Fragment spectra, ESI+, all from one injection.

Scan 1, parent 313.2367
277.216:999[C18H29O2+ loss of 2 H2O] 81.070:826[C6H9+] 109.101:699[C8H13+] 107.086:665[C8H11+] 67.055:624[C5H7+] 95.086:599[C7H11+] 93.070:513[C7H9+] 295.226:497[C18H31O3+ loss of H2O] 121.101:497 125.096:450
ID: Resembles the [M+H]+ spectrum of FA 18:2;O (m/z 297.2424); the precursor differs by +O. 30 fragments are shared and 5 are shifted. Ion C18H33O4+, neutral C18H32O4. Probably an extra oxygen (hydroxylated or oxidized form); the site is not known. The link is tentative. Retention 3.8 min.

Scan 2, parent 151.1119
151.112:999[C10H15O+ (precursor)] 95.049:445[C6H7O+ loss of C4H8] 81.034:443[C5H5O+ loss of C5H10] 105.034:407 88.023:356 87.004:340 133.065:246 123.081:217 109.065:208[C7H9O+ loss of C3H6] 95.086:190[C7H11+ loss of C3H4O]
ID: Ion formula C10H15O+; adduct and structure open. Retention 4.2 min.

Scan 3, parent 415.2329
125.096:999 97.101:878[C7H13+] 189.112:622[C9H17O4+] 227.128:397[C12H19O4+] 415.233:329[C21H35O8+ (precursor)] 83.086:260[C6H11+] 107.086:207[C8H11+] 55.055:167[C4H7+] 171.102:133[C9H15O3+] 67.055:92[C5H7+]
ID: Ion formula C21H35O8+; adduct and structure open. Retention 3.9 min.

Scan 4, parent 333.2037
333.203:999[C18H30NaO4+ (precursor)] 315.194:118[C18H28NaO3+ loss of H2O] 269.190:100 81.070:87[C6H9+] 95.086:81[C7H11+] 60.045:74 93.070:59[C7H9+] 107.086:58[C8H11+] 109.065:52[C7H9O+] 109.101:52[C8H13+]
ID: Ion formula C18H30NaO4+; adduct and structure open. This ion alone may not settle the call. Retention 4.0 min.

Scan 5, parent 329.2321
293.211:999[C18H29O3+ loss of 2 H2O] 211.133:526[C12H19O3+] 125.096:440 193.122:434 83.086:402[C6H11+] 163.112:365[C11H15O+] 97.101:364[C7H13+] 95.049:338[C6H7O+] 81.070:320[C6H9+] 81.034:308[C5H5O+]
ID: Likely formula C18H32O5 ([M+H]+, ion C18H33O5+). Retention 4.0 min.

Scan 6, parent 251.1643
251.163:999[C15H23O3+ (precursor)] 95.086:572[C7H11+] 81.070:559[C6H9+] 93.070:435[C7H9+] 107.086:421[C8H11+] 109.101:383[C8H13+] 233.154:382[C15H21O2+ loss of H2O] 95.049:365[C6H7O+] 59.050:350 67.055:341[C5H7+]
ID: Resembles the [M+H-H2O]+ spectrum of FA 18:3;O2 (m/z 293.2111); the precursor differs by -C3H6. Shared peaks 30, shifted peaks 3. Ion formula C15H23O3+. The formula is firmer than the structure. Retention 3.9 min.

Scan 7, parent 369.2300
369.228:999[C20H33O6+ (precursor)] 125.096:778 189.112:649[C9H17O4+] 97.101:585[C7H13+] 153.091:283[C9H13O2+] 107.086:259[C8H11+] 101.060:236[C5H9O2+] 83.086:231[C6H11+] 81.070:168[C6H9+] 95.086:154[C7H11+]
ID: Ion formula C20H33O6+; adduct and structure open. Retention 3.7 min.

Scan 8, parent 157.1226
69.070:999[C5H9+ loss of C4H8O2] 83.049:560[C5H7O+ loss of C4H10O] 139.112:519[C9H15O+ loss of H2O] 93.070:465[C7H9+ loss of C2H8O2] 55.055:460[C4H7+] 97.101:424[C7H13+ loss of C2H4O2] 97.065:354[C6H9O+ loss of C3H8O] 157.122:340[C9H17O2+ (precursor)] 121.101:272 95.086:261[C7H11+ loss of C2H6O2]
ID: Likely formula C9H16O2 ([M+H]+, ion C9H17O2+). Retention 4.1 min.

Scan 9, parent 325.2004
289.180:999[C18H25O3+ loss of 2 H2O] 95.086:899[C7H11+] 123.080:750 307.189:708 107.086:679[C8H11+] 135.081:641[C9H11O+] 81.070:602[C6H9+] 325.199:598[C18H29O5+ (precursor)] 125.096:594 137.096:559[C9H13O+]
ID: Ion formula C18H29O5+; adduct and structure open. Retention 4.0 min.

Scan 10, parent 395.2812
125.096:999 127.112:663[C8H15O+] 155.107:414[C9H15O2+] 107.086:400[C8H11+] 165.128:358[C11H17O+] 189.128:309[C13H17O+] 99.081:307[C6H11O+] 377.270:297[C23H37O4+ loss of H2O] 85.065:288[C5H9O+] 109.101:273[C8H13+]
ID: Ion formula C23H39O5+; adduct and structure open. Retention 4.0 min.

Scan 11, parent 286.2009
155.107:999[C9H15O2+] 95.086:480[C7H11+] 86.097:393[C5H12N+] 109.101:288[C8H13+] 119.086:249[C9H11+] 137.096:247[C9H13O+] 132.102:219[C6H14NO2+] 93.070:202[C7H9+] 81.070:167[C6H9+] 101.060:166[C5H9O2+]
ID: Ion formula C15H28NO4+; adduct and structure open. Class: Carboxylic acids and derivatives. Retention 4.2 min.

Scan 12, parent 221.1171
109.029:999[C6H5O2+] 193.123:446[C12H17O2+ loss of CO] 119.086:445[C9H11+] 221.117:428[C13H17O3+ (precursor)] 147.117:367[C11H15+ loss of C2H2O3] 105.070:359[C8H9+] 157.101:348[C12H13+ loss of CH2O2 + H2O] 123.044:303[C7H7O2+ loss of C6H10O] 175.112:280[C12H15O+ loss of CH2O2] 81.070:233[C6H9+]
ID: Ion formula C13H17O3+; adduct and structure open. Retention 3.9 min.

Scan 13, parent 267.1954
59.050:999[C3H7O+] 95.086:809[C7H11+] 99.044:713[C5H7O2+] 107.086:680[C8H11+] 249.184:629[C16H25O2+ loss of H2O] 203.083:624 109.065:583[C7H9O+] 249.148:573 209.118:566[C12H17O3+ loss of C4H10] 81.070:543[C6H9+]
ID: Likely formula C16H26O3 ([M+H]+, ion C16H27O3+). Retention 4.0 min.

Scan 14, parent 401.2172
83.086:999[C6H11+] 125.096:685 97.101:597[C7H13+] 175.097:549[C8H15O4+] 401.218:486[C20H33O8+ (precursor)] 111.080:471[C7H11O+] 189.112:454[C9H17O4+] 227.128:326[C12H19O4+] 213.112:280[C11H17O4+] 55.055:269[C4H7+]
ID: Tentative composition C20H33O8+. Retention 3.7 min.

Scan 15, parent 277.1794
277.180:999[C17H25O3+ (precursor)] 231.175:576[C16H23O+ loss of CH2O2] 236.099:533 123.081:462 121.101:341 245.070:277 109.065:264[C7H9O+] 213.164:233[C16H21+ loss of CH2O2 + H2O] 125.096:224 97.101:168[C7H13+]
ID: Ion formula C17H25O3+; adduct and structure open. Retention 4.0 min.
Structure candidates for C17H24O3 [M+H]+, most likely first: 44% 13-Keto-8(14)-Podocarpen-18-oic acid, CC1(C(=O)O)CCCC2(C)C3CCC(=O)C=C3CCC12; 56% not listed

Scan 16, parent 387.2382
125.096:999 97.101:894[C7H13+] 189.112:622[C9H17O4+] 55.055:356[C4H7+] 387.239:354[C20H35O7+ (precursor)] 83.086:319[C6H11+] 107.086:279[C8H11+] 79.055:196[C6H7+] 81.070:150[C6H9+] 143.107:135[C8H15O2+]
ID: Ion formula C20H35O7+; adduct and structure open. Retention 3.8 min.

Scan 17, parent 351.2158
351.215:999[C20H31O5+ (precursor)] 99.044:149[C5H7O2+] 83.086:119[C6H11+] 107.086:112[C8H11+] 89.060:96 125.096:95 95.086:95[C7H11+] 93.070:94[C7H9+] 333.206:91[C20H29O4+ loss of H2O] 81.070:84[C6H9+]
ID: Tentative composition C20H31O5+. Retention 4.2 min.

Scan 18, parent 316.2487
95.086:999[C7H11+] 93.070:486[C7H9+] 81.070:410[C6H9+] 99.044:378[C5H7O2+] 125.096:362 111.080:359[C7H11O+] 107.086:348[C8H11+] 109.101:306[C8H13+] 123.081:267 109.065:260[C7H9O+]
ID: Tentative composition C17H34NO4+. Retention 4.0 min.

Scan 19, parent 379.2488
125.096:999 209.118:862[C12H17O3+] 153.091:697[C9H13O2+] 93.070:686[C7H9+] 107.086:679[C8H11+] 361.238:655[C22H33O4+ loss of H2O] 379.249:633[C22H35O5+ (precursor)] 109.065:597[C7H9O+] 109.101:596[C8H13+] 99.044:592[C5H7O2+]
ID: Ion formula C22H35O5+; adduct and structure open. Retention 3.9 min.

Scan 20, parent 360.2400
155.107:999[C9H15O2+] 113.096:744[C7H13O+] 95.086:593[C7H11+] 137.096:480[C9H13O+] 125.096:384 307.190:374[C18H27O4+ loss of 2 H2O + NH3] 109.101:360[C8H13+] 107.086:359[C8H11+] 81.070:351[C6H9+] 123.080:349
ID: Likely formula C18H30O6 ([M+NH4]+, ion C18H34NO6+). Retention 4.0 min.

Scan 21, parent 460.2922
227.128:999[C12H19O4+] 217.144:702[C11H21O4+] 425.254:620[C23H37O7+ loss of H2O + NH3] 163.112:502[C11H15O+] 283.154:307[C15H23O5+] 135.117:280[C10H15+] 125.096:196 97.101:162[C7H13+] 107.086:158[C8H11+] 95.086:145[C7H11+]
ID: Likely formula C23H38O8 ([M+NH4]+, ion C23H42NO8+). Retention 4.2 min.

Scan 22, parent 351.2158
351.215:999[C20H31O5+ (precursor)] 99.044:201[C5H7O2+] 125.096:166 333.206:148[C20H29O4+ loss of H2O] 81.070:124[C6H9+] 83.086:105[C6H11+] 107.086:102[C8H11+] 95.086:101[C7H11+] 109.065:100[C7H9O+] 93.070:99[C7H9+]
ID: Ion formula C20H31O5+; adduct and structure open. Retention 3.8 min.

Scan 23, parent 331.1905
203.107:999[C13H15O2+] 331.190:955[C20H27O4+ (precursor)] 81.070:115[C6H9+] 95.086:113[C7H11+] 285.184:95[C19H25O2+ loss of CH2O2] 277.216:90 121.101:80 215.107:78[C14H15O2+] 93.070:73[C7H9+] 295.229:72
ID: Ion formula C20H27O4+; adduct and structure open. Class: Prenol lipids. Retention 4.0 min.

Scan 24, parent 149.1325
149.133:999[C11H17+ (precursor)] 93.070:552[C7H9+ loss of C4H8] 107.086:538[C8H11+ loss of C3H6] 81.070:510[C6H9+ loss of C5H8] 121.101:260 67.055:232[C5H7+ loss of C6H10] 91.054:171[C7H7+ loss of C4H10] 79.054:152[C6H7+ loss of C5H10] 122.019:127 131.086:118
ID: Ion formula C11H17+; adduct and structure open. Retention 3.8 min.

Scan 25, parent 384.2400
99.044:999[C5H7O2+] 95.086:617[C7H11+] 349.201:389[C20H29O5+ loss of H2O + NH3] 107.086:375[C8H11+] 125.096:370 267.159:319[C15H23O4+] 167.107:284[C10H15O2+] 149.096:274[C10H13O+] 93.070:268[C7H9+] 183.102:254[C10H15O3+]
ID: Likely formula C20H30O6 ([M+NH4]+, ion C20H34NO6+). Retention 3.9 min.

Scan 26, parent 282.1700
207.102:999[C12H15O3+ loss of C3H9NO] 103.075:735[C5H11O2+] 99.044:458[C5H7O2+] 265.144:399[C15H21O4+ loss of NH3] 247.133:336[C15H19O3+ loss of H2O + NH3] 59.050:311[C3H7O+] 189.091:183[C12H13O2+ loss of C3H11NO2] 161.096:143[C11H13O+] 73.065:129[C4H9O+] 131.107:122[C7H15O2+]
ID: Likely formula C15H20O4 ([M+NH4]+, ion C15H24NO4+). Retention 3.9 min.

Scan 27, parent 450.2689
245.138:999[C12H21O5+] 227.128:826[C12H19O4+] 189.112:643[C9H17O4+] 125.096:625 97.101:357[C7H13+] 415.233:280[C21H35O8+ loss of H2O + NH3] 171.102:152[C9H15O3+] 397.222:122[C21H33O7+ loss of 2 H2O + NH3] 107.086:101[C8H11+] 83.086:89[C6H11+]
ID: Tentative composition C21H40NO9+. Retention 3.9 min.

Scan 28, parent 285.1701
193.123:999[C12H17O2+ loss of C3H8O3] 81.034:735[C5H5O+] 83.086:428[C6H11+] 211.133:418[C12H19O3+ loss of C3H6O2] 285.170:405[C15H25O5+ (precursor)] 95.049:376[C6H7O+] 147.117:313[C11H15+] 175.112:273[C12H15O+] 81.070:249[C6H9+] 157.101:238[C12H13+]
ID: Likely formula C15H24O5 ([M+H]+, ion C15H25O5+). Class: Fatty Acyls. Retention 3.8 min.
Structure candidates for C15H24O5 [M+H]+, most likely first: 11% O=C(CCCCCCCc1ccco1)OCC(O)CO (in silico); 10% CCC=CCC1C(=O)CCC1CC(=O)OCC(O)CO; 79% not listed

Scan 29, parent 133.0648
133.065:999[C9H9O+ (precursor)] 105.070:415[C8H9+ loss of CO] 98.007:118 89.002:112 91.054:67[C7H7+ loss of C2H2O] 77.013:35 88.023:30 56.965:30 117.959:29 105.034:28[C7H5O+ loss of C2H4]
ID: Ion formula C9H9O+; adduct and structure open. Retention 4.1 min.

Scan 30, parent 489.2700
227.128:999[C12H19O4+] 125.096:404 163.112:282[C11H15O+] 191.106:245[C12H15O2+] 109.101:238[C8H13+] 107.086:226[C8H11+] 181.123:226[C11H17O2+] 97.101:217[C7H13+] 189.112:216[C9H17O4+] 283.154:207[C15H23O5+]
ID: Ion formula C24H41O10+; adduct and structure open. Retention 4.1 min.

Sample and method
Organism or sample type: Homo sapiens
Acquired on: Q Exactive
Material: arm skin
Extract: ethanol-water (9:1)
Clinical group: healthy
Method: C18 positive ESI, Q Exactive
Title: Amerindians UrbanizationGradient
Tags: feces, urine, skin, urban
MassIVE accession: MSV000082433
